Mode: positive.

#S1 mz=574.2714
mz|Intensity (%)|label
70.0660|64.8|C4H8N+
86.0972|10.1|C5H12N+
148.0609|12.8|C5H10NO4+
183.1498|100.0|C10H19N2O+
189.0875|13.6|C7H13N2O4+
201.1243|3.9|
211.1449|30.0|C11H19N2O2+
217.0827|31.8|C8H13N2O5+
227.1034|4.1|C10H15N2O4+
259.0928|10.8|C10H15N2O6+
280.1662|3.8|
298.1770|13.6|C14H24N3O4+
346.1259|4.0|C13H20N3O8+
364.1359|6.9|C13H22N3O9+
ID: Ion C24H40N5O11+, likely [M+H]+ of C24H39N5O11; structure open. Confidence 1.00. tR 5.8 min.

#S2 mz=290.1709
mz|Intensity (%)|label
60.0452|7.9|C2H6NO+
70.0659|6.1|C4H8N+
72.0816|5.3|C4H10N+
81.0344|6.3|C5H5O+
86.0972|100.0|C5H12N+
108.0450|12.3|C6H6NO+ (C6H18N2O4 lost)
119.0498|5.6|C8H7O+ (C4H17N3O4 lost)
123.0446|13.2|C7H7O2+ (C5H17N3O3 lost)
126.0555|58.1|C6H8NO2+ (C6H16N2O3 lost)
147.0446|11.9|C9H7O2+ (C3H17N3O3 lost)
165.0552|25.2|C9H9O3+ (C3H15N3O2 lost)
173.1290|21.6|C8H17N2O2+ (C4H7NO3 lost)
177.0876|40.5|C6H13N2O4+ (C6H11NO lost)
201.1239|11.5|C9H17N2O3+ (C3H7NO2 lost)
ID: Ion C12H24N3O5+, likely [M+H]+ of C12H23N3O5; structure open. Confidence 1.00. tR 5.8 min.

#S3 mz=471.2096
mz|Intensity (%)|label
70.0660|64.5|C4H8N+
102.0556|8.1|C4H8NO2+
116.0712|24.1|C5H10NO2+
181.0978|5.5|C9H13N2O2+
199.1082|31.7|C9H15N2O3+
209.0928|6.5|C10H13N2O3+
213.1238|22.7|C10H17N2O3+
227.1035|100.0|C10H15N2O4+
231.0981|12.5|C9H15N2O5+
259.0932|7.8|C10H15N2O6+
309.1461|9.3|C15H21N2O5+ (C5H10N2O4 lost)
342.1671|28.9|C15H24N3O6+ (C5H7NO3 lost)
356.1462|25.4|C15H22N3O7+ (C5H9NO2 lost)
471.2044|45.8|
ID: Ion C20H31N4O9+, likely [M+H]+ of C20H30N4O9; structure open. Class: Polypeptides. Confidence 0.98. tR 5.7 min.

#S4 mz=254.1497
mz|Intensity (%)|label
87.0448|45.6|C4H7O2+ (C8H13N3O lost)
88.0765|7.5|C4H10NO+ (C8H10N2O2 lost)
96.0451|9.6|C5H6NO+ (C7H14N2O2 lost)
132.0812|7.8|C9H10N+ (C3H10N2O3 lost)
159.0658|18.7|
162.0918|9.9|C10H12NO+ (C2H8N2O2 lost)
165.1028|19.6|C9H13N2O+ (C3H7NO2 lost)
166.0866|17.5|C9H12NO2+ (C3H8N2O lost)
178.0869|8.0|C10H12NO2+ (C2H8N2O lost)
182.0818|8.9|C9H12NO3+ (C3H8N2 lost)
194.0819|6.4|C10H12NO3+ (C2H8N2 lost)
208.0970|100.0|C11H14NO3+ (CH6N2 lost)
236.0919|7.9|
236.1296|8.3|
ID: Tentative composition C12H20N3O3+. Confidence 0.57. tR 5.8 min.

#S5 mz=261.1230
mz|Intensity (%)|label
72.0816|15.2|C4H10N+ (C10H7NO3 lost)
86.0972|57.9|C5H12N+ (C9H5NO3 lost)
96.0451|100.0|C5H6NO+ (C9H11NO2 lost)
97.0484|53.7|
123.0446|21.2|C7H7O2+ (C7H10N2O lost)
124.0482|20.1|
126.0920|13.9|C7H12NO+ (C7H5NO2 lost)
147.0445|12.6|C9H7O2+ (C5H10N2O lost)
148.0475|20.3|
148.0606|11.3|
158.1181|16.7|
165.0552|34.1|C9H9O3+ (C5H8N2 lost)
166.0585|55.3|
261.1237|87.9|precursor
ID: Ion C14H17N2O3+, likely [M+H]+ of C14H16N2O3; structure open. Confidence 0.95. tR 5.8 min.

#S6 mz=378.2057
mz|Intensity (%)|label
70.0660|20.0|C4H8N+
72.0816|31.2|C4H10N+
86.0972|48.4|C5H12N+
110.0719|20.2|C5H8N3+
144.1024|46.3|C7H14NO2+
166.0537|100.0|C5H12NO3S+
185.1655|54.9|C10H21N2O+ (C6H11NO4S lost)
231.0747|42.3|
246.0982|27.7|
249.0851|44.5|
279.1388|21.5|C11H23N2O4S+ (C5H9NO lost)
294.1539|19.6|
332.1543|26.0|C15H26NO5S+ (CH6N2 lost)
360.1106|28.6|
ID: Ion C16H32N3O5S+, likely [M+H]+ of C16H31N3O5S; structure open. Confidence 0.96. tR 5.7 min.

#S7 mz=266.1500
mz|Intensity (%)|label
70.0659|10.2|C4H8N+ (C9H12N2O3 lost)
86.0608|39.7|C4H8NO+ (C9H12N2O2 lost)
87.0448|14.9|C4H7O2+ (C9H13N3O lost)
98.0607|15.9|C5H8NO+ (C8H12N2O2 lost)
99.0811|66.2|C6H11O+ (C7H9N3O2 lost)
112.0763|51.8|C6H10NO+ (C7H10N2O2 lost)
126.0555|49.3|C6H8NO2+ (C7H12N2O lost)
141.0915|38.0|C8H13O2+ (C5H7N3O lost)
147.0809|12.2|C10H11O+ (C3H9N3O2 lost)
163.0759|33.8|C10H11O2+ (C3H9N3O lost)
195.0895|39.1|C10H13NO3+•
206.1182|24.6|C12H16NO2+ (CH4N2O lost)
248.1294|8.1|
266.1514|100.0|precursor
ID: Tentative composition C13H20N3O3+. Confidence 0.56. tR 5.7 min.

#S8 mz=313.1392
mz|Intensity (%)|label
70.0660|17.7|C4H8N+
138.0554|8.5|C7H8NO2+ (C7H13NO4 lost)
169.0978|10.8|C8H13N2O2+ (C6H8O4 lost)
184.0612|16.4|C8H10NO4+ (C6H11NO2 lost)
194.0819|11.2|C10H12NO3+ (C4H9NO3 lost)
210.0771|14.2|C10H12NO4+ (C4H9NO2 lost)
249.1239|81.4|C13H17N2O3+ (CH2O2 + H2O lost)
254.1029|21.6|C12H16NO5+ (C2H5NO lost)
267.1342|33.1|C13H19N2O4+ (CH2O2 lost)
277.1194|38.0|C14H17N2O4+ (2 H2O lost)
278.1047|11.2|
295.1297|100.0|C14H19N2O5+ (H2O lost)
296.1273|9.9|
313.1419|89.5|precursor
ID: Ion formula C14H21N2O6+; adduct and structure open. Confidence 1.00. tR 5.8 min.

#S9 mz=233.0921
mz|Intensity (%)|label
55.0551|2.8|
70.0659|24.4|C4H8N+ (C8H5NO3 lost)
72.0816|49.9|
86.0972|7.4|
96.0451|2.5|
110.0718|6.1|
122.0717|3.3|
156.0772|16.4|
187.0871|100.0|C11H11N2O+ (CH2O2 lost)
188.0716|2.3|
188.0908|3.8|
188.1291|2.2|
215.0826|2.7|
233.0947|44.7|precursor
ID: Ion formula C12H13N2O3+; adduct and structure open. Confidence 0.97. tR 5.7 min.

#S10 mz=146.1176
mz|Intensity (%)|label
69.0706|1.9|C5H9+ (C2H7NO2 lost)
71.0864|29.2|C5H11+ (C2H5NO2 lost)
72.0452|2.2|C3H6NO+ (C4H10O lost)
76.0402|20.2|C2H6NO2+ (C5H10 lost)
86.0973|8.2|C5H12N+ (C2H4O2 lost)
100.0481|3.6|
100.0763|2.7|C5H10NO+ (C2H6O lost)
100.1128|41.5|C6H14N+ (CH2O2 lost)
104.1077|2.3|C5H14NO+ (C2H2O lost)
118.0657|3.1|
123.9648|2.2|
128.0711|2.8|
128.1075|2.3|C7H14NO+ (H2O lost)
146.1181|100.0|precursor
ID: Ion formula C7H16NO2+; adduct and structure open. Confidence 1.00. tR 5.8 min.

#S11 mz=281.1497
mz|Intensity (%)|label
70.0660|3.3|C4H8N+
120.0813|2.4|C8H10N+ (C6H11NO4 lost)
122.0606|18.2|C7H8NO+ (C7H13NO3 lost)
164.1072|2.5|C10H14NO+ (C4H7NO3 lost)
191.0822|2.8|C10H11N2O2+ (C4H10O2 lost)
203.0821|2.0|C11H11N2O2+ (C3H10O2 lost)
221.0927|3.6|C11H13N2O3+ (C3H8O lost)
235.1103|4.2|
235.1445|17.4|C13H19N2O2+ (CH2O2 lost)
245.1284|1.9|
263.1047|3.6|
263.1394|3.3|C14H19N2O3+ (H2O lost)
264.1228|7.2|
281.1501|100.0|precursor
ID: Ion C14H21N2O4+, likely [M+H]+ of C14H20N2O4; structure open. Confidence 0.96. tR 5.8 min.

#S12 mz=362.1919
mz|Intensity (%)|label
70.0660|32.6|C4H8N+
72.0816|30.9|C4H10N+
86.0972|100.0|C5H12N+
102.0557|13.9|C4H8NO2+
110.0719|12.2|C5H8N3+
144.1024|72.3|C7H14NO2+
201.1240|63.9|C9H17N2O3+ (C6H11NO4 lost)
213.0775|10.7|C10H13O5+ (C5H15N3O2 lost)
215.1397|49.7|C10H19N2O3+ (C5H9NO4 lost)
231.0914|10.8|
258.1346|28.9|C12H20NO5+ (C3H8N2O2 lost)
281.0223|10.3|
344.1727|10.0|
345.1085|16.8|
ID: Ion C15H28N3O7+, likely [M+H]+ of C15H27N3O7; structure open. Confidence 0.96. tR 5.8 min.

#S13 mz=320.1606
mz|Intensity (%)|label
70.0660|7.9|C4H8N+
86.0972|7.4|C5H12N+
110.0718|4.6|C5H8N3+
166.0502|5.2|C8H8NO3+ (C8H14N2O lost)
173.1290|4.9|C8H17N2O2+ (C8H5NO2 lost)
225.1603|6.9|
230.1297|18.4|C13H16N3O+ (C3H6O3 lost)
242.1295|6.0|C14H16N3O+ (C2H6O3 lost)
272.1396|3.9|C15H18N3O2+ (CH4O2 lost)
274.1189|8.0|C14H16N3O3+ (C2H6O lost)
284.1405|10.6|C16H18N3O2+ (2 H2O lost)
302.1052|5.9|
302.1514|18.4|C16H20N3O3+ (H2O lost)
320.1616|100.0|precursor
ID: C16H22N3O4+ fits the precursor and fragments; [M+H]+ of C16H21N3O4. Structure not assigned. tR 5.7 min.

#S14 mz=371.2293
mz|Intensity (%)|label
70.0660|37.0|C4H8N+
72.0817|16.3|C4H10N+
84.0817|4.7|C5H10N+
86.0973|7.6|C5H12N+
110.0719|5.3|C5H8N3+
116.0713|7.7|C5H10NO2+
171.1498|17.9|C9H19N2O+
173.0928|100.0|C7H13N2O3+ (C10H18N2O2 lost)
192.0665|4.8|C10H10NO3+ (C7H21N3O2 lost)
209.0926|5.9|C10H13N2O3+ (C7H18N2O2 lost)
227.1034|9.7|C10H15N2O4+ (C7H16N2O lost)
276.1436|6.7|
353.1293|7.3|
353.1800|8.6|
ID: Ion C17H31N4O5+, likely [M+H]+ of C17H30N4O5; structure open. Confidence 0.99. tR 5.8 min.

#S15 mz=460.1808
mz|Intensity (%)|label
57.0343|5.5|C3H5O+
70.0659|8.0|C4H8N+
73.0292|14.1|C3H5O2+
120.0812|7.1|C8H10N+
132.0814|5.2|C9H10N+
166.0868|21.9|C9H12NO2+
178.0868|12.0|C10H12NO2+
244.0978|11.1|C14H14NO3+
264.1238|21.5|C14H18NO4+ (C6H12O7 lost)
282.1348|5.0|C14H20NO5+ (C6H10O6 lost)
292.1189|62.0|C15H18NO5+ (C5H12O6 lost)
310.1295|100.0|C15H20NO6+ (C5H10O5 lost)
442.1688|6.4|
460.1796|5.8|precursor
ID: Ion formula C20H30NO11+; adduct and structure open. Confidence 1.00. tR 5.7 min.

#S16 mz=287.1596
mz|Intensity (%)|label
70.0659|30.3|C4H8N+
86.0972|10.4|C5H12N+
112.0763|100.0|C6H10NO+ (C7H13NO4 lost)
130.0869|5.0|C6H12NO2+ (C7H11NO3 lost)
140.0711|53.9|C7H10NO2+ (C6H13NO3 lost)
144.1024|6.6|C7H14NO2+ (C6H9NO3 lost)
179.0819|5.4|
191.0823|7.4|C10H11N2O2+ (C3H12O3 lost)
209.0928|7.6|C10H13N2O3+ (C3H10O2 lost)
223.1082|5.6|C11H15N2O3+ (C2H8O2 lost)
227.1032|11.6|C10H15N2O4+ (C3H8O lost)
269.1134|7.1|
269.1496|6.8|
287.1608|35.9|precursor
ID: Tentative composition C13H23N2O5+. Confidence 0.56. tR 5.7 min.

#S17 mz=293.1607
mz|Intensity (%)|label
70.0659|3.7|
81.0343|4.6|C5H5O+
84.0452|16.1|C4H6NO+
97.0291|4.2|C5H5O2+ (C9H16N4O lost)
107.0497|33.0|C7H7O+ (C7H14N4O2 lost)
120.0813|3.7|
136.0761|100.0|C8H10NO+ (C6H11N3O2 lost)
147.0921|11.8|C9H11N2+ (C5H10N2O3 lost)
149.1077|7.2|C9H13N2+ (C5H8N2O3 lost)
153.0662|9.2|C7H9N2O2+ (C7H12N2O lost)
202.0867|11.3|C12H12NO2+ (C2H9N3O lost)
247.1084|72.2|C13H15N2O3+ (CH6N2 lost)
275.1036|20.7|
276.1352|20.0|C14H18N3O3+ (NH3 lost)
ID: Tentative composition C14H21N4O3+. Confidence 0.52. tR 5.8 min.

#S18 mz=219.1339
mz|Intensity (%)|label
60.0452|100.0|C2H6NO+ (C7H13NO3 lost)
81.0344|1.5|
86.0972|35.7|C5H12N+ (C4H7NO4 lost)
87.0561|3.2|C3H7N2O+ (C6H12O3 lost)
128.1076|1.7|C7H14NO+ (C2H5NO3 lost)
132.1024|84.1|C6H14NO2+ (C3H5NO2 lost)
133.1058|1.9|
173.1291|48.3|C8H17N2O2+ (CH2O2 lost)
174.0549|1.5|
174.1322|1.5|
192.0661|9.3|
201.1240|7.6|C9H17N2O3+ (H2O lost)
202.0864|3.3|
219.1350|11.3|precursor
ID: Neutral formula C9H18N2O4 ([M+H]+); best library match Serylleucine, SMILES CC(C)CC(NC(=O)C(N)CO)C(=O)O. Isomers are not excluded. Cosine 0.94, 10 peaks. tR 5.8 min.

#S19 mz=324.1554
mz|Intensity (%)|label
70.0659|6.0|C4H8N+
83.0499|9.6|C5H7O+
84.0452|9.2|C4H6NO+
96.0451|18.9|C5H6NO+
101.0716|9.9|C4H9N2O+
120.0813|6.2|C8H10N+
130.0503|6.7|C5H8NO3+ (C10H14N2O2 lost)
163.0871|12.8|C9H11N2O+ (C6H11NO4 lost)
221.1290|6.9|C12H17N2O2+ (C3H5NO3 lost)
235.1080|6.6|C12H15N2O3+ (C3H7NO2 lost)
278.1514|4.8|C14H20N3O3+ (CH2O2 lost)
306.1422|5.9|
307.1300|9.6|C15H19N2O5+ (NH3 lost)
324.1561|100.0|precursor
ID: Ion C15H22N3O5+, likely [M+H]+ of C15H21N3O5; structure open. Confidence 0.86. tR 5.7 min.

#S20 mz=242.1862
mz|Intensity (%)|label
84.0815|4.8|C5H10N+ (C7H14N2O2 lost)
86.0972|14.7|C5H12N+ (C7H12N2O2 lost)
108.0450|1.5|
112.0762|2.2|
124.0399|2.7|
129.1027|4.4|C6H13N2O+ (C6H11NO lost)
141.1027|9.9|C7H13N2O+ (C5H11NO lost)
197.1312|2.3|
197.1653|11.4|C11H21N2O+ (CH3NO lost)
224.0922|2.6|
225.1208|2.1|
225.1603|100.0|C12H21N2O2+ (NH3 lost)
226.1638|3.0|
242.1869|51.4|precursor
ID: Tentative composition C12H24N3O2+. Confidence 0.55. tR 5.8 min.

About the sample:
Source given for the study: cereal vinegar sediment (food)
MS platform: Q Exactive HF-X
Material: cereal vinegar sediment
Method: positive mode, HSS T3, Q Exactive HF-X
Extract: 80% methanol
Title: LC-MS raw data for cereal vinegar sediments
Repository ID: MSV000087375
